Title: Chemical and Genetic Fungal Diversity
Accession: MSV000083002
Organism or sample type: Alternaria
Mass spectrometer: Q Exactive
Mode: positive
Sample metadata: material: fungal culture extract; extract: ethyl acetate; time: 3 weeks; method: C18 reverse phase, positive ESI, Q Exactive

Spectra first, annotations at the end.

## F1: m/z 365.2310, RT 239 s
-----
[347.2211, 69.7] "C21H31O4+ (loss of H2O)"
[347.1814, 75.2]
[333.0750, 36.9]
[329.2102, 100.0] "C21H29O3+ (loss of 2 H2O)"
[319.0591, 20.1]
[311.1995, 35.5] "C21H27O2+ (loss of 3 H2O)"
[305.0438, 28.3]
[293.1878, 15.1]
[243.1375, 17.8]
[225.1269, 16.9]
[221.1164, 22.8] "C13H17O3+"
[205.1584, 18.6] "C14H21O+"
[201.1634, 41.1] "C15H21+"
[189.1636, 51.8] "C14H21+"
[187.1478, 38.2] "C14H19+"
[159.1165, 28.9] "C12H15+"
[147.1166, 25.7] "C11H15+"
[145.1009, 35.7] "C11H13+"
[141.0544, 26.9] "C7H9O3+"
[133.1009, 21.2] "C10H13+"
[123.0438, 36.2] "C7H7O2+"
[121.1009, 37.0]
[119.0853, 35.3] "C9H11+"
[109.1010, 31.8] "C8H13+"
[107.0854, 16.7] "C8H11+"
[95.0854, 17.7] "C7H11+"
[95.0490, 19.3] "C6H7O+"
[81.0697, 19.5] "C6H9+"
-----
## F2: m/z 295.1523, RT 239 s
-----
[295.1524, 100.0] "C16H23O5+ precursor"
[277.1420, 16.9] "C16H21O4+ (loss of H2O)"
[277.1043, 8.0]
[259.1317, 38.1] "C16H19O3+ (loss of 2 H2O)"
[259.0928, 15.4]
[258.0836, 20.5]
[241.1213, 27.8] "C16H17O2+ (loss of 3 H2O)"
[241.0845, 9.4]
[231.1371, 6.3] "C15H19O2+ (loss of CH2O2 + H2O)"
[230.0888, 6.2]
[217.0848, 7.0] "C13H13O3+ (loss of C3H10O2)"
[213.1268, 9.5] "C15H17O+ (loss of CH6O4)"
[203.1064, 6.7] "C13H15O2+ (loss of C3H8O3)"
[175.0750, 17.4] "C11H11O2+"
[167.0700, 18.8] "C9H11O3+"
[163.0748, 15.3] "C10H11O2+"
[149.0593, 45.5] "C9H9O2+"
[147.0801, 10.9] "C10H11O+"
[137.0594, 81.7] "C8H9O2+"
[129.0544, 7.7] "C6H9O3+"
[121.0645, 99.3] "C8H9O+"
[120.0805, 7.4]
[109.0646, 58.2] "C7H9O+"
[107.0489, 13.1] "C7H7O+"
[105.0696, 7.1] "C8H9+"
[93.0697, 11.4] "C7H9+"
[81.0697, 9.7] "C6H9+"
[79.0541, 8.9] "C6H7+"
-----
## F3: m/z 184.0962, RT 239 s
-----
[184.0963, 100.0] "C9H14NO3+ precursor"
[167.1066, 2.0]
[167.0699, 23.4] "C9H11O3+ (loss of NH3)"
[166.0858, 10.8] "C9H12NO2+ (loss of H2O)"
[157.0855, 5.3] "C8H13O3+ (loss of HCN)"
[157.0650, 2.6]
[142.0860, 3.9] "C7H12NO2+ (loss of C2H2O)"
[142.0496, 4.9] "C6H8NO3+ (loss of C3H6)"
[140.0786, 2.1]
[139.0751, 42.0] "C8H11O2+ (loss of CH3NO)"
[125.0594, 30.3] "C7H9O2+ (loss of C2H5NO)"
[125.0232, 1.8] "C6H5O3+ (loss of C3H9N)"
[124.0754, 2.6] "C7H10NO+ (loss of C2H4O2)"
[121.1009, 3.2]
[121.0646, 3.7] "C8H9O+ (loss of CH5NO2)"
[111.0802, 2.6] "C7H11O+ (loss of C2H3NO2)"
[97.0646, 3.8] "C6H9O+ (loss of C3H5NO2)"
[93.0697, 2.2] "C7H9+ (loss of C2H5NO3)"
[83.0489, 1.8] "C5H7O+"
[81.0697, 3.1] "C6H9+"
[72.0807, 3.3] "C4H10N+"
-----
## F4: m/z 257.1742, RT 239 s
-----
[239.1640, 37.0] "C14H23O3+ (loss of H2O)"
[239.1275, 21.9]
[239.0690, 10.1]
[229.0853, 20.2]
[222.1204, 7.8]
[221.1529, 82.2] "C14H21O2+ (loss of 2 H2O)"
[221.1179, 33.1]
[211.0748, 10.6]
[203.1062, 21.0]
[201.0906, 10.0]
[198.1122, 11.2]
[193.1584, 100.0] "C13H21O+ (loss of CH2O2 + H2O)"
[193.1222, 17.3] "C12H17O2+ (loss of C2H8O2)"
[175.1476, 12.1] "C13H19+ (loss of CH6O4)"
[175.1114, 18.9] "C12H15O+ (loss of C2H10O3)"
[161.1321, 10.5] "C12H17+ (loss of C2H8O4)"
[161.0957, 13.4] "C11H13O+ (loss of C3H12O3)"
[133.1009, 9.8] "C10H13+"
[127.1115, 12.6] "C8H15O+"
[125.0595, 15.7] "C7H9O2+"
[119.0853, 9.8] "C9H11+"
[113.0594, 18.7] "C6H9O2+"
[99.0802, 17.0] "C6H11O+"
[99.0439, 9.3] "C5H7O2+"
[97.0646, 24.7] "C6H9O+"
[95.0853, 8.7] "C7H11+"
[79.0541, 11.6] "C6H7+"
[71.0854, 11.5] "C5H11+"
-----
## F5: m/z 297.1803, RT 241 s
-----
[297.1802, 100.0] "C15H25N2O4+ precursor"
[269.1855, 7.0] "C14H25N2O3+ (loss of CO)"
[252.1793, 2.5]
[252.1587, 14.2] "C14H22NO3+ (loss of CH3NO)"
[251.1749, 46.2] "C14H23N2O2+ (loss of CH2O2)"
[240.1097, 2.2]
[206.1535, 23.5] "C13H20NO+ (loss of C2H5NO3)"
[184.0965, 2.7] "C9H14NO3+"
[156.1017, 2.0] "C8H14NO2+"
[138.1274, 6.5] "C9H16N+"
[72.0807, 37.8] "C4H10N+"
[55.0545, 2.2] "C4H7+"
-----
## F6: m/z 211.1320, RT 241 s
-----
[211.1311, 62.2] "C12H19O3+ precursor"
[193.1219, 6.3] "C12H17O2+ (loss of H2O)"
[170.0808, 10.6]
[155.0531, 10.5]
[154.0495, 26.4]
[151.1115, 4.5] "C10H15O+ (loss of C2H4O2)"
[141.0543, 13.6] "C7H9O3+ (loss of C5H10)"
[140.0340, 4.7]
[139.0751, 31.9] "C8H11O2+ (loss of C4H8O)"
[135.1165, 5.7] "C10H15+ (loss of C2H4O3)"
[133.1010, 4.6] "C10H13+ (loss of C2H6O3)"
[123.0437, 18.8] "C7H7O2+ (loss of C5H12O)"
[121.0645, 4.6] "C8H9O+ (loss of C4H10O2)"
[112.0390, 6.0]
[111.0802, 17.9] "C7H11O+"
[109.1009, 7.9] "C8H13+"
[99.0438, 16.0] "C5H7O2+"
[97.0646, 29.3] "C6H9O+"
[95.0853, 5.1] "C7H11+"
[95.0489, 6.3] "C6H7O+"
[93.0697, 5.8] "C7H9+"
[81.0697, 4.4] "C6H9+"
[81.0333, 11.5] "C5H5O+"
[71.0491, 4.6] "C4H7O+"
[69.0698, 100.0] "C5H9+"
[68.9970, 12.3] "C3HO2+"
[57.0701, 18.8] "C4H9+"
[55.0544, 11.2] "C4H7+"
-----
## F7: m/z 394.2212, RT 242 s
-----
[394.2208, 91.5] "C21H32NO6+ precursor"
[358.2005, 9.2] "C21H28NO4+ (loss of 2 H2O)"
[263.1637, 43.7] "C16H23O3+"
[246.1566, 11.4]
[245.1531, 100.0] "C16H21O2+"
[227.1426, 26.2] "C16H19O+"
[219.1376, 24.3] "C14H19O2+"
[217.1582, 59.8] "C15H21O+"
[201.1633, 17.8] "C15H21+"
[201.1270, 13.4] "C14H17O+"
[199.1478, 35.2] "C15H19+"
[198.1122, 37.9] "C10H16NO3+"
[189.1271, 16.8] "C13H17O+"
[173.1321, 22.6] "C13H17+"
[171.1164, 12.8] "C13H15+"
[163.1114, 15.0] "C11H15O+"
[159.1165, 19.9] "C12H15+"
[157.1008, 13.4] "C12H13+"
[147.1166, 11.3] "C11H15+"
[146.1091, 10.0] "C11H14+•"
[145.1009, 46.4] "C11H13+"
[133.1009, 12.5] "C10H13+"
[132.0653, 33.1] "C5H10NO3+"
[121.1010, 12.3]
[119.0853, 11.2] "C9H11+"
[114.0548, 16.5] "C5H8NO2+"
[107.0853, 9.2] "C8H11+"
[95.0853, 12.0] "C7H11+"
-----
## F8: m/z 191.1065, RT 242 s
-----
[191.1061, 100.0] "C12H15O2+ precursor"
[174.0989, 5.9]
[174.0545, 52.7]
[173.0957, 72.7] "C12H13O+ (loss of H2O)"
[155.0852, 7.9] "C12H11+ (loss of 2 H2O)"
[149.0957, 7.0] "C10H13O+ (loss of C2H2O)"
[147.0802, 5.1] "C10H11O+ (loss of C2H4O)"
[146.1043, 6.3]
[145.1008, 80.0] "C11H13+ (loss of CH2O2)"
[145.0645, 10.7] "C10H9O+ (loss of C2H6O)"
[143.0853, 3.4] "C11H11+ (loss of CH4O2)"
[132.0886, 3.5]
[131.0853, 55.0] "C10H11+ (loss of C2H4O2)"
[129.0697, 4.2] "C10H9+ (loss of C2H6O2)"
[121.1009, 3.4]
[121.0645, 3.3] "C8H9O+ (loss of C4H6O)"
[119.0853, 5.1] "C9H11+ (loss of C3H4O2)"
[117.0696, 17.2] "C9H9+ (loss of C3H6O2)"
[105.0697, 6.2] "C8H9+ (loss of C4H6O2)"
[91.0540, 5.6] "C7H7+"
-----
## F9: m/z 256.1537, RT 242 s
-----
[240.1308, 5.6]
[239.1273, 74.1] "C13H19O4+ (loss of NH3)"
[229.0850, 5.0]
[222.1201, 8.0]
[221.1529, 8.1]
[221.1168, 100.0] "C13H17O3+ (loss of H2O + NH3)"
[204.1096, 5.2]
[203.1063, 59.8] "C13H15O2+ (loss of 2 H2O + NH3)"
[193.1583, 9.3]
[193.1221, 46.0] "C12H17O2+ (loss of CH5NO2)"
[179.1063, 8.9] "C11H15O2+ (loss of C2H7NO2)"
[177.1271, 18.0] "C12H17O+ (loss of CH5NO3)"
[175.1114, 53.4] "C12H15O+ (loss of CH7NO3)"
[161.0958, 35.4] "C11H13O+ (loss of C2H9NO3)"
[157.1009, 8.4] "C12H13+ (loss of CH9NO4)"
[147.1165, 6.0] "C11H15+"
[133.1010, 15.1] "C10H13+"
[119.0853, 9.1] "C9H11+"
[99.0439, 20.6] "C5H7O2+"
-----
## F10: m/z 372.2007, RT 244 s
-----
[337.1637, 27.2] "C18H25O6+ (loss of H2O + NH3)"
[319.1532, 43.1] "C18H23O5+ (loss of 2 H2O + NH3)"
[313.1065, 30.4]
[301.1429, 24.0] "C18H21O4+ (loss of H9NO3)"
[283.1320, 11.7] "C18H19O3+ (loss of H11NO4)"
[255.1370, 8.4] "C17H19O2+"
[224.1359, 7.8]
[223.1323, 100.0] "C13H19O3+"
[214.1222, 8.0]
[205.1219, 69.8] "C13H17O2+"
[187.1119, 10.8] "C13H15O+"
[179.1061, 43.6] "C11H15O2+"
[179.0702, 23.9] "C10H11O3+"
[177.1271, 31.4] "C12H17O+"
[175.1113, 11.3] "C12H15O+"
[171.0800, 10.6] "C12H11O+"
[161.0957, 22.5] "C11H13O+"
[161.0594, 8.1] "C10H9O2+"
[159.1165, 22.4] "C12H15+"
[153.0544, 26.0] "C8H9O3+"
[149.0594, 47.3] "C9H9O2+"
[147.0437, 8.3] "C9H7O2+"
[145.1009, 40.2] "C11H13+"
[139.0386, 11.7] "C7H7O3+"
[135.0439, 10.4] "C8H7O2+"
[133.1010, 10.1] "C10H13+"
[133.0646, 8.9] "C9H9O+"
[119.0852, 8.8] "C9H11+"
-----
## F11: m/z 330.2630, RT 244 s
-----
[312.2526, 13.3] "C18H34NO3+ (loss of H2O)"
[312.0862, 14.1]
[277.2155, 31.6] "C18H29O2+ (loss of 2 H2O + NH3)"
[189.1118, 100.0] "C9H17O4+"
[179.1426, 13.3] "C12H19O+"
[171.1014, 12.6] "C9H15O3+"
[161.1321, 24.3] "C12H17+"
[151.1114, 11.1] "C10H15O+"
[140.1431, 43.0]
[135.0801, 8.9] "C9H11O+"
[133.1010, 15.1] "C10H13+"
[125.0959, 80.4] "C8H13O+"
[121.1009, 8.5]
[119.0853, 12.3] "C9H11+"
[109.1009, 14.4] "C8H13+"
[107.0853, 22.7] "C8H11+"
[105.0697, 8.9] "C8H9+"
[100.1119, 27.0]
[99.0803, 68.2] "C6H11O+"
[97.1010, 59.8] "C7H13+"
[95.0853, 21.4] "C7H11+"
[93.0698, 14.3] "C7H9+"
[83.0853, 24.7] "C6H11+"
[81.0697, 24.0] "C6H9+"
[79.0541, 12.4] "C6H7+"
[71.0854, 54.6] "C5H11+"
[67.0542, 15.9] "C5H7+"
[55.0544, 13.6] "C4H7+"
-----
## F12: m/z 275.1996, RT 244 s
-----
[275.1998, 100.0] "C18H27O2+ precursor"
[257.1891, 12.3] "C18H25O+ (loss of H2O)"
[257.0802, 13.2]
[239.1790, 9.4] "C18H23+ (loss of 2 H2O)"
[229.1582, 4.7] "C16H21O+ (loss of C2H6O)"
[215.1788, 7.0] "C16H23+ (loss of C2H4O2)"
[193.1220, 5.2] "C12H17O2+ (loss of C6H10)"
[185.1322, 4.6] "C14H17+ (loss of C4H10O2)"
[173.1321, 6.0] "C13H17+"
[161.1321, 12.0] "C12H17+"
[159.1164, 6.3] "C12H15+"
[149.0957, 6.0] "C10H13O+"
[147.1165, 15.2] "C11H15+"
[145.1008, 7.1] "C11H13+"
[135.1165, 5.3] "C10H15+"
[135.0802, 4.9] "C9H11O+"
[133.1009, 12.4] "C10H13+"
[131.0852, 6.3] "C10H11+"
[121.1009, 11.2]
[119.0853, 11.4] "C9H11+"
[109.1009, 9.1] "C8H13+"
[107.0853, 8.9] "C8H11+"
[105.0696, 8.5] "C8H9+"
[95.0853, 11.7] "C7H11+"
[93.0697, 9.3] "C7H9+"
[91.0540, 6.2] "C7H7+"
[81.0697, 8.8] "C6H9+"
[67.0542, 5.9] "C5H7+"
-----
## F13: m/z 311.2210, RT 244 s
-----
[293.2102, 38.3] "C18H29O3+ (loss of H2O)"
[275.1998, 87.3] "C18H27O2+ (loss of 2 H2O)"
[257.1893, 29.0] "C18H25O+ (loss of 3 H2O)"
[239.1789, 29.6] "C18H23+ (loss of H8O4)"
[185.1321, 37.9]
[173.1322, 25.6]
[161.1321, 42.7] "C12H17+"
[159.1164, 27.7] "C12H15+"
[147.1165, 38.9] "C11H15+"
[145.1009, 30.1] "C11H13+"
[139.1115, 25.7] "C9H15O+"
[138.1274, 26.5]
[133.1009, 44.5] "C10H13+"
[131.0853, 27.8] "C10H11+"
[121.1009, 58.4]
[119.0853, 54.4] "C9H11+"
[109.1010, 42.0] "C8H13+"
[107.0853, 49.1] "C8H11+"
[105.0697, 36.5] "C8H9+"
[99.0802, 77.4] "C6H11O+"
[95.0853, 72.6] "C7H11+"
[93.0697, 60.4] "C7H9+"
[91.0540, 30.6] "C7H7+"
[81.0697, 100.0] "C6H9+"
[79.0541, 31.4] "C6H7+"
[69.0698, 28.8] "C5H9+"
[67.0542, 41.3] "C5H7+"
[57.0337, 27.0] "C3H5O+"
-----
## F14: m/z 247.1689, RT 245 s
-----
[247.1687, 100.0] "C16H23O2+ precursor"
[229.1582, 8.9] "C16H21O+ (loss of H2O)"
[205.1220, 8.1] "C13H17O2+ (loss of C3H6)"
[201.1634, 19.3] "C15H21+ (loss of CH2O2)"
[191.1063, 12.5] "C12H15O2+ (loss of C4H8)"
[188.1512, 5.6]
[187.1478, 72.6] "C14H19+ (loss of C2H4O2)"
[177.0906, 11.8] "C11H13O2+ (loss of C5H10)"
[173.1321, 6.0] "C13H17+ (loss of C3H6O2)"
[163.0750, 8.9] "C10H11O2+ (loss of C6H12)"
[161.0957, 4.5] "C11H13O+ (loss of C5H10O)"
[160.1199, 5.0]
[159.1165, 63.7] "C12H15+ (loss of C4H8O2)"
[149.0958, 5.2] "C10H13O+ (loss of C6H10O)"
[147.1165, 14.2] "C11H15+"
[145.1009, 38.4] "C11H13+"
[139.0751, 6.5] "C8H11O2+"
[133.1009, 8.6] "C10H13+"
[131.0853, 7.0] "C10H11+"
[121.1009, 4.5]
[119.0853, 10.7] "C9H11+"
[109.1010, 11.8] "C8H13+"
[107.0853, 6.2] "C8H11+"
[105.0697, 12.0] "C8H9+"
[99.0803, 8.9] "C6H11O+"
[95.0853, 14.4] "C7H11+"
[93.0697, 6.2] "C7H9+"
[81.0697, 21.1] "C6H9+"
-----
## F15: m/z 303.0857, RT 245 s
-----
[303.0854, 100.0] "C16H15O6+ precursor"
[286.0784, 5.2]
[285.0751, 48.7] "C16H13O5+ (loss of H2O)"
[273.0751, 2.0] "C15H13O5+ (loss of CH2O)"
[259.0959, 2.0] "C15H15O4+ (loss of CO2)"
[257.0802, 9.9] "C15H13O4+ (loss of CH2O2)"
[241.0853, 2.1] "C15H13O3+ (loss of CH2O3)"
[231.0646, 3.5] "C13H11O4+ (loss of C3H4O2)"
[229.0854, 17.4] "C14H13O3+ (loss of C2H2O3)"
[213.0905, 2.8] "C14H13O2+ (loss of C2H2O4)"
[113.0594, 2.4] "C6H9O2+"
-----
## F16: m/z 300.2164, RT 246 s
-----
[265.1792, 14.0] "C16H25O3+ (loss of H2O + NH3)"
[248.1721, 11.5]
[247.1687, 100.0] "C16H23O2+ (loss of 2 H2O + NH3)"
[229.1583, 5.8] "C16H21O+ (loss of H9NO3)"
[219.1738, 9.0] "C15H23O+ (loss of CH7NO3)"
[205.1219, 20.2] "C13H17O2+ (loss of C3H13NO2)"
[201.1633, 14.9] "C15H21+ (loss of CH9NO4)"
[191.1063, 4.0]
[187.1477, 22.2] "C14H19+"
[179.1063, 14.2]
[177.1634, 4.1] "C13H21+"
[177.0906, 9.2]
[175.1114, 4.8]
[167.1063, 18.4] "C10H15O2+"
[163.0750, 6.7] "C10H11O2+"
[161.0957, 11.9] "C11H13O+"
[159.1165, 42.7] "C12H15+"
[147.1165, 5.9] "C11H15+"
[145.1008, 8.6] "C11H13+"
[139.0751, 11.5] "C8H11O2+"
[133.1010, 8.4] "C10H13+"
[127.1115, 6.4] "C8H15O+"
[121.1010, 4.2]
[119.0853, 5.2] "C9H11+"
[109.1010, 7.4] "C8H13+"
[107.0853, 4.1] "C8H11+"
[95.0854, 5.4] "C7H11+"
-----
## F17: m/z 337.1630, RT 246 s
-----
[337.1659, 30.4] "C18H25O6+ precursor"
[319.1532, 88.2] "C18H23O5+ (loss of H2O)"
[301.1428, 71.7] "C18H21O4+ (loss of 2 H2O)"
[291.1588, 13.6] "C17H23O4+ (loss of CH2O2)"
[283.1322, 57.7] "C18H19O3+ (loss of 3 H2O)"
[273.1481, 33.4] "C17H21O3+ (loss of CH2O2 + H2O)"
[265.1219, 16.7] "C18H17O2+ (loss of H8O4)"
[259.1325, 25.3] "C16H19O3+ (loss of C2H6O3)"
[255.1375, 45.2] "C17H19O2+ (loss of CH6O4)"
[241.1217, 32.7] "C16H17O2+ (loss of C2H8O4)"
[237.1271, 22.2] "C17H17O+"
[229.1219, 22.3] "C15H17O2+"
[213.1269, 16.5] "C15H17O+"
[205.1217, 17.6] "C13H17O2+"
[195.1165, 16.0] "C15H15+"
[187.1115, 11.9] "C13H15O+"
[179.1063, 68.9] "C11H15O2+"
[177.1271, 79.2] "C12H17O+"
[175.1114, 25.2] "C12H15O+"
[161.0957, 100.0] "C11H13O+"
[159.1165, 21.9] "C12H15+"
[157.1008, 13.3] "C12H13+"
[145.1009, 19.9] "C11H13+"
[133.1009, 42.5] "C10H13+"
[119.0853, 56.3] "C9H11+"
[115.0388, 27.4] "C5H7O3+"
[99.0439, 21.5] "C5H7O2+"
[87.0439, 66.1] "C4H7O2+"
-----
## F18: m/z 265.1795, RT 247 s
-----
[248.1722, 8.2]
[247.1688, 94.4] "C16H23O2+ (loss of H2O)"
[229.1582, 12.6] "C16H21O+ (loss of 2 H2O)"
[219.1739, 23.1] "C15H23O+ (loss of CH2O2)"
[205.1221, 12.9] "C13H17O2+ (loss of C3H8O)"
[201.1634, 33.6] "C15H21+ (loss of CH2O2 + H2O)"
[187.1478, 43.4] "C14H19+ (loss of C2H6O3)"
[179.1063, 54.6] "C11H15O2+ (loss of C5H10O)"
[177.1634, 9.0] "C13H21+ (loss of C3H4O3)"
[177.0906, 23.1] "C11H13O2+ (loss of C5H12O)"
[175.1115, 18.9] "C12H15O+ (loss of C4H10O2)"
[167.1063, 39.3] "C10H15O2+ (loss of C6H10O)"
[163.0750, 13.2] "C10H11O2+"
[161.0957, 53.0] "C11H13O+"
[159.1165, 100.0] "C12H15+"
[149.0958, 16.5] "C10H13O+"
[147.1165, 9.1] "C11H15+"
[145.1009, 24.8] "C11H13+"
[139.0751, 22.5] "C8H11O2+"
[133.1009, 46.5] "C10H13+"
[125.0958, 8.3] "C8H13O+"
[121.1009, 19.7]
[119.0853, 23.0] "C9H11+"
[109.1010, 17.7] "C8H13+"
[107.0853, 19.2] "C8H11+"
[99.0803, 11.4] "C6H11O+"
[95.0853, 10.8] "C7H11+"
[93.0697, 13.0] "C7H9+"
-----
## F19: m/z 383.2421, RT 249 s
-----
[347.2206, 29.8] "C21H31O4+ (loss of 2 H2O)"
[329.2104, 40.9] "C21H29O3+ (loss of 3 H2O)"
[211.0957, 34.9] "C11H15O4+"
[209.1164, 12.0] "C12H17O3+"
[193.0855, 21.4] "C11H13O3+"
[191.1063, 18.7] "C12H15O2+"
[189.1634, 11.9] "C14H21+"
[189.0906, 14.3] "C12H13O2+"
[187.0753, 12.6] "C12H11O2+"
[175.0750, 56.5] "C11H11O2+"
[169.0491, 72.9] "C8H9O4+"
[156.1011, 17.6]
[149.1322, 54.8] "C11H17+"
[145.1008, 12.4] "C11H13+"
[141.0543, 100.0] "C7H9O3+"
[135.0438, 59.6] "C8H7O2+"
[133.1009, 12.6] "C10H13+"
[123.0437, 43.3] "C7H7O2+"
[121.1010, 27.6]
[111.1165, 12.8] "C8H15+"
[109.1010, 26.0] "C8H13+"
[107.0853, 29.2] "C8H11+"
[95.0854, 23.7] "C7H11+"
[95.0490, 31.4] "C6H7O+"
[93.0697, 18.9] "C7H9+"
[81.0698, 17.2] "C6H9+"
[69.0698, 39.7] "C5H9+"
[69.0334, 20.8] "C4H5O+"
-----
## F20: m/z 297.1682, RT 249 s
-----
[279.1584, 41.7] "C16H23O4+ (loss of H2O)"
[261.1480, 63.0] "C16H21O3+ (loss of 2 H2O)"
[251.1753, 20.3]
[244.1408, 9.2]
[243.1375, 100.0] "C16H19O2+ (loss of 3 H2O)"
[233.1531, 8.9] "C15H21O2+ (loss of CH2O2 + H2O)"
[225.1269, 38.0] "C16H17O+ (loss of H8O4)"
[215.1426, 18.1] "C15H19O+ (loss of CH6O4)"
[207.1164, 17.8] "C16H15+ (loss of H10O5)"
[197.1322, 16.4] "C15H17+"
[183.1167, 10.4] "C14H15+"
[177.0908, 14.5] "C11H13O2+"
[165.0906, 11.1] "C10H13O2+"
[159.0802, 9.5] "C11H11O+"
[151.0751, 45.5] "C9H11O2+"
[147.0802, 22.9] "C10H11O+"
[137.0595, 85.8] "C8H9O2+"
[133.0646, 11.3] "C9H9O+"
[131.0854, 9.4] "C10H11+"
[123.0802, 72.0] "C8H11O+"
[109.0646, 52.7] "C7H9O+"
[107.0853, 17.4] "C8H11+"
[105.0697, 17.2] "C8H9+"
[95.0853, 24.7] "C7H11+"
[95.0490, 7.6] "C6H7O+"
[81.0697, 17.9] "C6H9+"
[79.0541, 9.6] "C6H7+"
[72.0807, 9.7]
-----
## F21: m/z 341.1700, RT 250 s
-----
[341.1698, 100.0] "C16H25N2O6+ precursor"
[324.1616, 2.8]
[323.1593, 16.7] "C16H23N2O5+ (loss of H2O)"
[314.1786, 5.9]
[313.1751, 53.6] "C15H25N2O5+ (loss of CO)"
[306.1115, 2.6]
[296.1678, 5.5]
[295.1646, 45.9] "C15H23N2O4+ (loss of CH2O2)"
[288.1014, 3.6]
[268.1732, 5.0]
[267.1698, 58.0] "C14H23N2O3+ (loss of C2H2O3)"
[266.0807, 2.6]
[249.1592, 5.1] "C14H21N2O2+ (loss of C2H4O4)"
[221.1648, 2.6] "C13H21N2O+"
[196.0967, 2.3] "C10H14NO3+"
[184.1330, 6.0] "C10H18NO2+"
[168.1016, 38.2] "C9H14NO2+"
[156.1017, 3.0] "C8H14NO2+"
[84.0806, 11.7] "C5H10N+"
-----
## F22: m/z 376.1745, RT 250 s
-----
[376.1762, 5.5] "C20H26NO6+ precursor"
[359.1837, 4.2]
[359.1457, 54.2]
[341.1742, 5.6]
[335.1669, 5.9]
[334.1642, 46.8] "C18H24NO5+ (loss of C2H2O)"
[317.1568, 12.8]
[316.1535, 97.8] "C18H22NO4+ (loss of C2H4O2)"
[168.1016, 55.9] "C9H14NO2+"
[156.1016, 12.6] "C8H14NO2+"
[150.0630, 5.3]
[149.0594, 100.0] "C9H9O2+"
[135.0439, 7.3] "C8H7O2+"
[95.0853, 4.8] "C7H11+"
-----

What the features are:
F1 (365.2310): Likely formula C21H32O5 ([M+H]+, ion C21H33O5+). Confidence 0.91.
F2 (295.1523): Likely formula C16H22O5 ([M+H]+, ion C16H23O5+). Confidence 0.94.
F3 (184.0962): Likely formula C9H13NO3 ([M+H]+, ion C9H14NO3+).
Candidates for C9H13NO3 [M+H]+, with the chance of each: 3-Aipta, CC(=O)C1=C(O)C(C(C)C)NC1=O, p=0.15; other, p=0.85
F4 (257.1742): Composition C14H25O4+; not identified further. Confidence 1.00.
F5 (297.1803): Composition C15H25N2O4+; not identified further.
F6 (211.1320): Composition C12H19O3+; not identified further. Confidence 0.99.
F7 (394.2212): Composition C21H32NO6+; not identified further. Confidence 1.00.
F8 (191.1065): Composition C12H15O2+; not identified further.
F9 (256.1537): Likely formula C13H18O4 ([M+NH4]+, ion C13H22NO4+).
Candidates for C13H18O4 [M+NH4]+, with the chance of each: CC12CCC(O)(CC=CC3CC(=O)OC3C1)O2, p=0.06; CC12CCC(=O)C(CCC(=O)O)C1CCC2=O, p=0.05; other, p=0.89
F10 (372.2007): Likely formula C18H26O7 ([M+NH4]+, ion C18H30NO7+).
F11 (330.2630): Composition C18H36NO4+; not identified further.
F12 (275.1996): Composition C18H27O2+; not identified further.
F13 (311.2210): Composition C18H31O4+; not identified further.
F14 (247.1689): Composition C16H23O2+; not identified further.
F15 (303.0857): Composition C16H15O6+; not identified further. Confidence 1.00.
F16 (300.2164): Likely formula C16H26O4 ([M+NH4]+, ion C16H30NO4+). Confidence 0.99.
Candidates for C16H26O4 [M+NH4]+, with the chance of each: CC12CCC3C(C)(C)C(O)CC(O)C3(C)C1CC(=O)O2, p=0.11; CC12CC(O)C3C(C)(C)C(O)CCC3(C)C1CC(=O)O2, p=0.06; other, p=0.83
F17 (337.1630): Composition C18H25O6+; not identified further.
F18 (265.1795): Composition C16H25O3+; not identified further. Confidence 1.00.
F19 (383.2421): Likely formula C21H34O6 ([M+H]+, ion C21H35O6+). Confidence 0.97.
F20 (297.1682): Composition C16H25O5+; not identified further.
F21 (341.1700): Likely formula C16H24N2O6 ([M+H]+, ion C16H25N2O6+). Confidence 0.87.
F22 (376.1745): Composition C20H26NO6+; not identified further. Confidence 0.99.
